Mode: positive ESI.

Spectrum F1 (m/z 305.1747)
> 70 %	305.175 [precursor]
30–70 %	157.101 [C12H13+ (loss of C6H12O4)],161.096 [C11H13O+ (loss of C7H12O3)],203.106 [C13H15O2+ (loss of C5H10O2)],245.154 [C16H21O2+ (loss of C2H4O2)],259.170 [C17H23O2+ (loss of CH2O2)],269.154 [C18H21O2+ (loss of 2 H2O)],287.165 [C18H23O3+ (loss of H2O)],287.201
10–30 %	159.117 [C12H15+ (loss of C6H10O4)]
Which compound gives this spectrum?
Composition C18H25O4+; not identified further. RT = 576 s

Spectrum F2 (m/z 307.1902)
> 70 %	167.070 [C9H11O3+ (loss of C9H16O)],289.180 [C18H25O3+ (loss of H2O)]
30–70 %	121.101 [C9H13+ (loss of C9H14O4)],307.190 [precursor]
10–30 %	159.117 [C12H15+ (loss of C6H12O4)],189.128 [C13H17O+ (loss of C5H10O3)],222.055,243.175 [C17H23O+ (loss of CH2O2 + H2O)],261.186 [C17H25O2+ (loss of CH2O2)],271.169 [C18H23O2+ (loss of 2 H2O)]
What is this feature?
Composition C18H27O4+; not identified further. RT = 576 s

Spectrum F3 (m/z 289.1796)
> 70 %	289.180 [precursor]
30–70 %	271.170 [C18H23O2+ (loss of H2O)]
10–30 %	145.101,159.117 [C12H15+ (loss of C6H10O3)],171.117 [C13H15+ (loss of C5H10O3)],173.096 [C12H13O+ (loss of C6H12O2)],185.133 [C14H17+ (loss of C4H8O3)],187.112 [C13H15O+ (loss of C5H10O2)],229.158 [C16H21O+ (loss of C2H4O2)],243.174 [C17H23O+ (loss of CH2O2)]
What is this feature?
Composition C18H25O3+; not identified further. RT = 577 s

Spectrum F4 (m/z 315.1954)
> 70 %	315.196 [precursor]
10–30 %	81.070 [C6H9+],95.086 [C7H11+],107.086 [C8H11+],119.086 [C9H11+ (loss of C11H16O3)],121.102 [C9H13+ (loss of C11H14O3)],203.107 [C13H15O2+ (loss of C7H12O)],209.133 [C16H17+ (loss of C4H10O3)],269.188,297.185 [C20H25O2+ (loss of H2O)]
Annotation?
Composition C20H27O3+; not identified further. RT = 579 s

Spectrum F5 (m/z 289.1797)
> 70 %	289.180 [precursor]
30–70 %	271.169 [C18H23O2+ (loss of H2O)]
10–30 %	171.117 [C13H15+ (loss of C5H10O3)],173.096 [C12H13O+ (loss of C6H12O2)],185.133 [C14H17+ (loss of C4H8O3)],189.128 [C13H17O+ (loss of C5H8O2)],229.159 [C16H21O+ (loss of C2H4O2)],243.174 [C17H23O+ (loss of CH2O2)]
≤ 10 %	187.112 [C13H15O+ (loss of C5H10O2)],211.148 [C16H19+ (loss of C2H6O3)]
What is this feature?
Composition C18H25O3+; not identified further. RT = 585 s.
Candidates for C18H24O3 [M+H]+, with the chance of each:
  CC(=O)C=CC=C(C)C=CC1=C(C)C(=O)C(O)CC1(C)C 0.07
  Hynapene B, CC1=C(C=CC=CC(=O)O)C2C(C)CC(C)CC2CC1=O 0.05
  something else 0.88

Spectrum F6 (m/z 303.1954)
> 70 %	303.196 [precursor]
30–70 %	285.186 [C19H25O2+ (loss of H2O)]
10–30 %	95.086 [C7H11+],109.102 [C8H13+ (loss of C11H14O3)],119.086 [C9H11+ (loss of C10H16O3)],159.117 [C12H15+ (loss of C7H12O3)],175.112 [C12H15O+ (loss of C7H12O2)],197.133 [C15H17+ (loss of C4H10O3)],243.138 [C16H19O2+ (loss of C3H8O)],257.190 [C18H25O+ (loss of CH2O2)]
Identity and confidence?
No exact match. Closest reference: parthenolide, C=C1C(=O)OC2C1CCC(C)=CCCC1(C)OC21 ([M+H]+ 249.1485), shifted by +54.0470 (+C4H6). Ion C19H27O3+, neutral C19H26O3. Treat the relationship as a lead only. RT = 586 s

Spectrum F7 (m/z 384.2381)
> 70 %	317.175 [C19H25O4+ (loss of CH9NO2)],335.185 [C19H27O5+ (loss of CH7NO)],343.131
30–70 %	151.112 [C10H15O+],167.070 [C9H11O3+],179.107 [C11H15O2+],237.112 [C13H17O4+ (loss of C7H17NO2)],299.164 [C19H23O3+ (loss of CH11NO3)]
10–30 %	139.075 [C8H11O2+],177.091 [C11H13O2+]
Which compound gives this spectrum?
C20H34NO6+; most likely C20H30O6 as [M+NH4]+. No structure assigned. RT = 589 s

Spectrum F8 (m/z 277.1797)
> 70 %	147.117 [C11H15+ (loss of C6H10O3)]
30–70 %	259.169,277.181 [precursor]
10–30 %	81.070 [C6H9+ (loss of C11H16O3)],119.086 [C9H11+ (loss of C8H14O3)],159.117 [C12H15+ (loss of C5H10O3)],171.117 [C13H15+ (loss of C4H10O3)],199.148 [C15H19+ (loss of C2H6O3)],231.173,235.169 [C15H23O2+ (loss of C2H2O)]
What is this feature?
Composition C17H25O3+; not identified further. RT = 592 s

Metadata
Source given for the study: environmental samples
MS platform: Q Exactive
Preparation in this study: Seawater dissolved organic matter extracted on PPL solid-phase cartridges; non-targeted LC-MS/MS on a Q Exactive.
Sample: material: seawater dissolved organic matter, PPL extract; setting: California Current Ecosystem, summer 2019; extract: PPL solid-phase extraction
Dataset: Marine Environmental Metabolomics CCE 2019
